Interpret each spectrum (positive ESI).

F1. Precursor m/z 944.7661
269.158 / 3
285.251 / 2
287.225 / 3
337.276 / 8
339.273 / 4
597.568 / 2
599.611 / 4
621.556 / 3
623.554 / 100 "C46H71+"
625.526 / 23
645.582 / 4
647.532 / 9
909.745 / 4
927.707 / 51
Call: The ion is C61H102NO6+. Confidence 1.00. Elutes at 1610 s.

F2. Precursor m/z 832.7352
95.085 / 10 "C7H11+"
97.100 / 6 "C7H13+"
109.101 / 8 "C8H13+"
121.101 / 9 "C9H13+"
123.116 / 7 "C9H15+"
135.116 / 11 "C10H15+"
219.210 / 6 "C16H27+"
237.220 / 17 "C16H29O+"
251.236 / 8 "C17H31O+"
311.257 / 7 "C19H35O3+"
535.470 / 7 "C34H63O4+"
547.470 / 56 "C35H63O4+"
561.486 / 100 "C36H65O4+"
575.501 / 6 "C37H67O4+"
Call: Level 3: TG 49:3 | C52H94O6 | [M+NH4]+. Elutes at 1630 s.

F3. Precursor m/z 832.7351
95.085 / 24 "C7H11+"
109.101 / 20 "C8H13+"
121.101 / 19 "C9H13+"
123.116 / 17 "C9H15+"
135.117 / 18 "C10H15+"
237.220 / 19 "C16H29O+"
533.454 / 18 "C34H61O4+"
535.469 / 20 "C34H63O4+"
547.471 / 62 "C35H63O4+"
549.486 / 22 "C35H65O4+"
559.470 / 26 "C36H63O4+"
561.486 / 100 "C36H65O4+"
573.486 / 19 "C37H65O4+"
575.502 / 28 "C37H67O4+"
Call: triacylglycerol; TG 49:3; C52H94O6; [M+NH4]+. Elutes at 1640 s.

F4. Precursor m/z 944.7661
91.054 / 62 "C7H7+"
93.069 / 39 "C7H9+"
95.085 / 56 "C7H11+"
105.069 / 56 "C8H9+"
117.069 / 39 "C9H9+"
119.085 / 75 "C9H11+"
121.101 / 49 "C9H13+"
131.085 / 52 "C10H11+"
133.101 / 73 "C10H13+"
147.116 / 36 "C11H15+"
203.179 / 100 "C15H23+"
337.273 / 78 "C21H37O3+"
339.288 / 37 "C21H39O3+"
623.502 / 66 "C41H67O4+"
Call: Ion formula probably C61H102NO6+. Elutes at 1610 s.

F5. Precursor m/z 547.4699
93.069 / 17 "C7H9+"
95.085 / 73 "C7H11+"
97.101 / 45 "C7H13+"
107.085 / 19 "C8H11+"
109.101 / 40 "C8H13+"
111.116 / 19 "C8H15+"
121.101 / 60 "C9H13+"
123.116 / 37 "C9H15+"
135.116 / 61 "C10H15+"
137.132 / 29 "C10H17+"
149.132 / 35 "C11H17+"
219.210 / 28 "C16H27+"
237.221 / 57 "C16H29O+"
547.468 / 100 "C35H63O4+ (precursor)"
Call: The ion is C35H63O4+. Confidence 0.97. Elutes at 1609 s.

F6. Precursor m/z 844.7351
95.085 / 26 "C7H11+"
109.101 / 18 "C8H13+"
121.101 / 25 "C9H13+"
123.116 / 15 "C9H15+"
135.116 / 20 "C10H15+"
163.147 / 20 "C12H19+"
237.221 / 18 "C16H29O+"
243.210 / 19 "C18H27+"
311.257 / 22 "C19H35O3+"
313.273 / 25 "C19H37O3+"
545.455 / 17 "C35H61O4+"
549.485 / 100 "C35H65O4+"
571.470 / 60 "C37H63O4+"
573.485 / 45 "C37H65O4+"
Call: triacylglycerol; TG 50:4; C53H94O6; [M+NH4]+. Sum composition; the individual chains are not resolved. Elutes at 1634 s.

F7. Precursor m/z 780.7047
95.085 / 33 "C7H11+"
109.101 / 30 "C8H13+"
111.116 / 15 "C8H15+"
123.116 / 22 "C9H15+"
481.424 / 19 "C30H57O4+"
507.438 / 24 "C32H59O4+"
509.455 / 100 "C32H61O4+"
521.455 / 94 "C33H61O4+"
523.471 / 17 "C33H63O4+"
535.471 / 75 "C34H63O4+"
549.485 / 20 "C35H65O4+"
563.502 / 19 "C36H67O4+"
762.680 / 20
780.697 / 66 "C48H94NO6+ (precursor)"
Call: triacylglycerol; TG 45:1; C48H90O6; [M+NH4]+. Elutes at 1623 s.

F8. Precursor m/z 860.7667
547.538 / 12
561.560 / 81 "C38H73O2+"
563.533 / 64
573.544 / 43 "C35H73O5+"
575.503 / 100 "C37H67O4+"
577.563 / 5
587.577 / 7
589.538 / 86 "C35H73O6+"
601.507 / 34 "C38H67NO4+•"
603.571 / 7 "C40H75O3+"
825.842 / 8
842.943 / 12
843.793 / 68
860.771 / 19 "C54H102NO6+ (precursor)"
Call: The ion is C54H102NO6+. Class: Glycerolipids. Confidence 0.96. Elutes at 1657 s.

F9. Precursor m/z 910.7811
95.085 / 94 "C7H11+"
109.101 / 72 "C8H13+"
119.085 / 45 "C9H11+"
121.101 / 61 "C9H13+"
123.116 / 42 "C9H15+"
131.085 / 36 "C10H11+"
133.101 / 47 "C10H13+"
135.116 / 43 "C10H15+"
203.179 / 54 "C15H23+"
327.288 / 38 "C20H39O3+"
339.288 / 46 "C21H39O3+"
563.502 / 100 "C36H67O4+"
589.518 / 93 "C38H69O4+"
611.501 / 37 "C40H67O4+"
Call: Lipid: TG 55:6 (C58H100O6, [M+NH4]+). Elutes at 1659 s.

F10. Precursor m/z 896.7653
95.085 / 14 "C7H11+"
109.101 / 10 "C8H13+"
121.101 / 7 "C9H13+"
123.116 / 8 "C9H15+"
135.116 / 7 "C10H15+"
149.132 / 5 "C11H17+"
161.132 / 5 "C12H17+"
175.147 / 5 "C13H19+"
245.226 / 6 "C18H29+"
263.236 / 17 "C18H31O+"
337.273 / 6 "C21H37O3+"
597.485 / 9 "C39H65O4+"
599.501 / 100 "C39H67O4+"
601.516 / 9 "C39H69O4+"
Call: Level 3: TG 54:6 | C57H98O6 | [M+NH4]+. Elutes at 1630 s.

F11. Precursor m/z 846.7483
95.085 / 14 "C7H11+"
97.101 / 7 "C7H13+"
109.101 / 8 "C8H13+"
121.101 / 9 "C9H13+"
123.116 / 7 "C9H15+"
135.116 / 10 "C10H15+"
149.132 / 6 "C11H17+"
219.210 / 5 "C16H27+"
237.221 / 14 "C16H29O+"
251.236 / 5 "C17H31O+"
265.252 / 6 "C18H33O+"
547.471 / 43 "C35H63O4+"
561.486 / 41 "C36H65O4+"
575.501 / 100 "C37H67O4+"
Call: [M+NH4]+ of TG 50:3, C53H96O6 (rule-based lipid annotation). Elutes at 1638 s.

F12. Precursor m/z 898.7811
95.085 / 20 "C7H11+"
109.101 / 15 "C8H13+"
121.101 / 13 "C9H13+"
123.116 / 8 "C9H15+"
135.116 / 12 "C10H15+"
149.132 / 7 "C11H17+"
163.147 / 6 "C12H19+"
245.226 / 6 "C18H29+"
263.236 / 16 "C18H31O+"
265.251 / 14 "C18H33O+"
339.288 / 8 "C21H39O3+"
599.501 / 71 "C39H67O4+"
601.516 / 100 "C39H69O4+"
603.532 / 19 "C39H71O4+"
Call: [M+NH4]+ of TG 54:5, C57H100O6 (rule-based lipid annotation). Elutes at 1660 s.

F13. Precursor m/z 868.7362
231.143 / 4
339.264 / 3
521.561 / 3
523.479 / 6
547.558 / 6
549.535 / 52
569.511 / 33 "C35H69O5+"
573.547 / 3
595.504 / 8 "C40H67O3+"
597.630 / 8 "C43H81+"
603.590 / 100
623.636 / 3
851.074 / 7
851.772 / 45
Call: The ion is C55H98NO6+. Confidence 0.91. Elutes at 1622 s.

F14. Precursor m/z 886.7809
95.085 / 32 "C7H11+"
97.101 / 11 "C7H13+"
109.101 / 23 "C8H13+"
121.101 / 15 "C9H13+"
123.116 / 16 "C9H15+"
135.116 / 14 "C10H15+"
137.132 / 10 "C10H17+"
149.132 / 10 "C11H17+"
263.236 / 16 "C18H31O+"
265.252 / 11 "C18H33O+"
587.501 / 46 "C38H67O4+"
589.518 / 100 "C38H69O4+"
599.502 / 35 "C39H67O4+"
601.517 / 35 "C39H69O4+"
Call: Lipid: TG 53:4 (C56H100O6, [M+NH4]+). Sum composition; the individual chains are not resolved. Elutes at 1663 s.

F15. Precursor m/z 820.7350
95.085 / 12 "C7H11+"
97.101 / 6 "C7H13+"
109.101 / 7 "C8H13+"
121.101 / 6 "C9H13+"
123.116 / 7 "C9H15+"
135.116 / 6 "C10H15+"
137.132 / 5 "C10H17+"
149.132 / 4
219.210 / 6 "C16H27+"
237.220 / 15 "C16H29O+"
239.236 / 6 "C16H31O+"
535.470 / 4
547.470 / 42 "C35H63O4+"
549.486 / 100 "C35H65O4+"
Call: Level 3: TG 48:2 | C51H94O6 | [M+NH4]+. Elutes at 1642 s.

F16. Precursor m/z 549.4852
95.085 / 68 "C7H11+"
97.101 / 32 "C7H13+"
107.085 / 10 "C8H11+"
109.101 / 48 "C8H13+"
111.116 / 15 "C8H15+"
121.101 / 34 "C9H13+"
123.116 / 32 "C9H15+"
135.116 / 34 "C10H15+"
137.132 / 22 "C10H17+"
149.132 / 16 "C11H17+"
219.210 / 15 "C16H27+"
237.221 / 28 "C16H29O+"
239.236 / 15 "C16H31O+"
549.484 / 100 "C35H65O4+ (precursor)"
Call: The ion is C35H65O4+. Confidence 0.99. Elutes at 1644 s.

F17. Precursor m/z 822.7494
95.085 / 22 "C7H11+"
97.101 / 14 "C7H13+"
109.101 / 19 "C8H13+"
111.116 / 11 "C8H15+"
123.116 / 14 "C9H15+"
137.132 / 10 "C10H17+"
237.220 / 9 "C16H29O+"
523.471 / 23 "C33H63O4+"
535.470 / 64 "C34H63O4+"
537.486 / 23 "C34H65O4+"
549.486 / 82 "C35H65O4+"
551.502 / 88 "C35H67O4+"
563.502 / 100 "C36H67O4+"
577.520 / 7
Call: triacylglycerol; TG 48:1; C51H96O6; [M+NH4]+. Elutes at 1661 s.

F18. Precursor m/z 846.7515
95.085 / 22 "C7H11+"
109.101 / 18 "C8H13+"
121.100 / 14 "C9H13+"
123.116 / 15 "C9H15+"
135.116 / 14 "C10H15+"
237.220 / 15 "C16H29O+"
265.251 / 10 "C18H33O+"
547.470 / 55 "C35H63O4+"
549.485 / 54 "C35H65O4+"
551.501 / 14 "C35H67O4+"
573.485 / 78 "C37H65O4+"
575.501 / 100 "C37H67O4+"
577.516 / 14 "C37H69O4+"
601.517 / 11 "C39H69O4+"
Call: Level 3: TG 50:3 | C53H96O6 | [M+NH4]+. Elutes at 1657 s.

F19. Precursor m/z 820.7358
95.085 / 12 "C7H11+"
97.100 / 7 "C7H13+"
109.101 / 7 "C8H13+"
121.101 / 8 "C9H13+"
123.116 / 7 "C9H15+"
135.116 / 8 "C10H15+"
137.132 / 5 "C10H17+"
219.210 / 6 "C16H27+"
237.221 / 17 "C16H29O+"
239.236 / 6 "C16H31O+"
521.455 / 8 "C33H61O4+"
547.471 / 47 "C35H63O4+"
549.486 / 100 "C35H65O4+"
575.500 / 11 "C37H67O4+"
Call: Level 3: TG 48:2 | C51H94O6 | [M+NH4]+. Elutes at 1651 s.

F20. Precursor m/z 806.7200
95.085 / 12 "C7H11+"
97.101 / 7 "C7H13+"
109.101 / 8 "C8H13+"
111.116 / 5 "C8H15+"
121.101 / 6 "C9H13+"
123.116 / 9 "C9H15+"
135.116 / 7 "C10H15+"
137.132 / 6 "C10H17+"
219.210 / 5 "C16H27+"
237.220 / 15 "C16H29O+"
521.455 / 7 "C33H61O4+"
535.470 / 100 "C34H63O4+"
547.470 / 45 "C35H63O4+"
549.486 / 6 "C35H65O4+"
Call: Lipid: TG 47:2 (C50H92O6, [M+NH4]+). Elutes at 1619 s.

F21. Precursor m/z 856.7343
95.085 / 67 "C7H11+"
109.101 / 49 "C8H13+"
121.101 / 58 "C9H13+"
123.116 / 38 "C9H15+"
135.116 / 46 "C10H15+"
299.257 / 33 "C18H35O3+"
311.257 / 43 "C19H35O3+"
535.470 / 100 "C34H63O4+"
559.470 / 69 "C36H63O4+"
561.486 / 73 "C36H65O4+"
585.486 / 45 "C38H65O4+"
597.487 / 47 "C39H65O4+"
599.502 / 50 "C39H67O4+"
856.726 / 35 "C54H98NO6+ (precursor)"
Call: Level 3: TG 51:5 | C54H94O6 | [M+NH4]+. Elutes at 1617 s.

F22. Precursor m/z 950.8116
93.069 / 14 "C7H9+"
95.085 / 22 "C7H11+"
107.085 / 15 "C8H11+"
109.101 / 16 "C8H13+"
121.101 / 26 "C9H13+"
123.116 / 9 "C9H15+"
133.101 / 10 "C10H13+"
135.116 / 21 "C10H15+"
149.132 / 12 "C11H17+"
161.132 / 9 "C12H17+"
261.220 / 30 "C18H29O+"
321.314 / 13 "C22H41O+"
595.470 / 48 "C39H63O4+"
655.564 / 100 "C43H75O4+"
Call: Lipid: TG 58:7 (C61H104O6, [M+NH4]+). Elutes at 1664 s.

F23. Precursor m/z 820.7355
95.085 / 15 "C7H11+"
97.101 / 9 "C7H13+"
109.101 / 12 "C8H13+"
121.101 / 9 "C9H13+"
123.116 / 8 "C9H15+"
135.116 / 10 "C10H15+"
137.132 / 6 "C10H17+"
219.210 / 6 "C16H27+"
237.220 / 19 "C16H29O+"
521.455 / 9 "C33H61O4+"
547.470 / 52 "C35H63O4+"
549.485 / 100 "C35H65O4+"
575.501 / 10 "C37H67O4+"
802.796 / 20
Call: Lipid: TG 48:2 (C51H94O6, [M+NH4]+). Elutes at 1661 s.

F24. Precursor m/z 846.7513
95.085 / 10 "C7H11+"
97.101 / 6 "C7H13+"
109.101 / 7 "C8H13+"
121.101 / 9 "C9H13+"
123.116 / 6 "C9H15+"
135.116 / 10 "C10H15+"
149.132 / 4 "C11H17+"
219.210 / 5 "C16H27+"
237.221 / 15 "C16H29O+"
265.251 / 8 "C18H33O+"
547.470 / 50 "C35H63O4+"
549.485 / 7 "C35H65O4+"
573.484 / 5 "C37H65O4+"
575.501 / 100 "C37H67O4+"
Call: Level 3: TG 50:3 | C53H96O6 | [M+NH4]+. Elutes at 1647 s.

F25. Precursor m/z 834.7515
95.085 / 11 "C7H11+"
97.101 / 7 "C7H13+"
109.101 / 8 "C8H13+"
121.101 / 6 "C9H13+"
123.116 / 8 "C9H15+"
135.116 / 6 "C10H15+"
137.132 / 5 "C10H17+"
237.221 / 17 "C16H29O+"
535.470 / 11 "C34H63O4+"
547.471 / 47 "C35H63O4+"
549.485 / 18 "C35H65O4+"
561.487 / 9 "C36H65O4+"
563.502 / 100 "C36H67O4+"
575.501 / 11 "C37H67O4+"
Call: Lipid: TG 49:2 (C52H96O6, [M+NH4]+). Elutes at 1653 s.

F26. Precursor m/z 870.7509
261.221 / 1
547.635 / 2
549.531 / 10
571.474 / 28
573.528 / 19
575.542 / 31 "C41H69N+•"
577.619 / 2
597.487 / 26 "C39H65O4+"
599.547 / 15
601.563 / 3
603.537 / 7
835.720 / 10
853.727 / 100 "C55H97O6+ (NH3 lost)"
854.524 / 2
Call: The ion is C55H100NO6+. Confidence 1.00. Elutes at 1634 s.

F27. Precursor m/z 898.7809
95.085 / 11 "C7H11+"
97.101 / 6 "C7H13+"
109.101 / 11 "C8H13+"
121.100 / 7 "C9H13+"
123.116 / 10 "C9H15+"
133.101 / 4
137.133 / 5 "C10H17+"
149.131 / 6 "C11H17+"
163.147 / 4 "C12H19+"
245.226 / 5 "C18H29+"
263.235 / 15 "C18H31O+"
265.252 / 13 "C18H33O+"
599.502 / 51 "C39H67O4+"
601.516 / 100 "C39H69O4+"
Call: triacylglycerol; TG 54:5; C57H100O6; [M+NH4]+. Elutes at 1651 s.

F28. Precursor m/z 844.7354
95.085 / 30 "C7H11+"
109.101 / 21 "C8H13+"
121.101 / 19 "C9H13+"
123.116 / 21 "C9H15+"
135.116 / 18 "C10H15+"
237.220 / 19 "C16H29O+"
263.236 / 15 "C18H31O+"
545.455 / 19 "C35H61O4+"
547.470 / 94 "C35H63O4+"
549.486 / 29 "C35H65O4+"
571.470 / 32 "C37H63O4+"
573.485 / 100 "C37H65O4+"
575.501 / 27 "C37H67O4+"
599.501 / 26 "C39H67O4+"
Call: Level 3: TG 50:4 | C53H94O6 | [M+NH4]+. Elutes at 1625 s.

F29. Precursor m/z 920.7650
95.085 / 41 "C7H11+"
105.069 / 19 "C8H9+"
109.101 / 27 "C8H13+"
119.085 / 26 "C9H11+"
121.101 / 27 "C9H13+"
133.101 / 26 "C10H13+"
135.116 / 18 "C10H15+"
147.116 / 18 "C11H15+"
203.179 / 39 "C15H23+"
263.236 / 21 "C18H31O+"
269.225 / 20 "C20H29+"
337.273 / 53 "C21H37O3+"
599.501 / 100 "C39H67O4+"
623.502 / 39 "C41H67O4+"
Call: [M+NH4]+ of TG 56:8, C59H98O6 (rule-based lipid annotation). Elutes at 1617 s.

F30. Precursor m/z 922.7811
287.227 / 4
339.281 / 3
575.649 / 4 "C41H83+"
595.583 / 6
599.552 / 8 "C44H71+"
601.542 / 100 "C39H71NO3+•"
603.572 / 19 "C43H73N+•"
623.537 / 28 "C42H71O3+"
625.560 / 20
627.570 / 13 "C42H75O3+"
649.545 / 3
887.839 / 7
905.141 / 7
905.797 / 97
Call: The ion is C59H104NO6+. Confidence 0.91. Elutes at 1644 s.

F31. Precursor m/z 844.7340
95.085 / 11 "C7H11+"
97.101 / 5 "C7H13+"
109.101 / 9 "C8H13+"
121.101 / 8 "C9H13+"
123.116 / 8 "C9H15+"
135.116 / 8 "C10H15+"
137.132 / 5 "C10H17+"
149.132 / 6 "C11H17+"
219.210 / 5 "C16H27+"
237.221 / 17 "C16H29O+"
263.236 / 7 "C18H31O+"
311.257 / 4
547.471 / 57 "C35H63O4+"
573.486 / 100 "C37H65O4+"
Call: [M+NH4]+ of TG 50:4, C53H94O6 (rule-based lipid annotation). Only the total of carbons and double bonds is known. Elutes at 1614 s.

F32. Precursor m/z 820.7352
95.085 / 11 "C7H11+"
97.101 / 6 "C7H13+"
109.101 / 10 "C8H13+"
111.116 / 5 "C8H15+"
121.101 / 6 "C9H13+"
123.116 / 8 "C9H15+"
135.116 / 6 "C10H15+"
137.132 / 5 "C10H17+"
237.221 / 12 "C16H29O+"
535.470 / 32 "C34H63O4+"
547.470 / 30 "C35H63O4+"
549.485 / 100 "C35H65O4+"
561.486 / 27 "C36H65O4+"
563.502 / 6 "C36H67O4+"
Call: triacylglycerol; TG 48:2; C51H94O6; [M+NH4]+. Elutes at 1633 s.

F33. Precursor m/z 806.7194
95.085 / 11 "C7H11+"
97.101 / 5 "C7H13+"
109.101 / 8 "C8H13+"
121.101 / 8 "C9H13+"
123.116 / 8 "C9H15+"
135.116 / 7 "C10H15+"
137.132 / 5 "C10H17+"
237.221 / 14 "C16H29O+"
521.456 / 11 "C33H61O4+"
533.454 / 10 "C34H61O4+"
535.470 / 100 "C34H63O4+"
547.470 / 41 "C35H63O4+"
549.486 / 12 "C35H65O4+"
561.486 / 9 "C36H65O4+"
Call: triacylglycerol; TG 47:2; C50H92O6; [M+NH4]+. Elutes at 1628 s.

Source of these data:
Source given for the study: soil microbial community
Mass spectrometer: LTQ Orbitrap Velos Pro
Preparation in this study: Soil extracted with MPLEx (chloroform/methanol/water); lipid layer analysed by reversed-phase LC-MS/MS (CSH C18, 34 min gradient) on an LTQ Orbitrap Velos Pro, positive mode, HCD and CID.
Time: 20 min after wet-up
Method: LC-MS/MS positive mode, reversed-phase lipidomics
Material: arid grassland soil
Treatment: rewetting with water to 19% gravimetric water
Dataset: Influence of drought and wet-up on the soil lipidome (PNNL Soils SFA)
Keywords: soil lipidomics, drought, wet-up
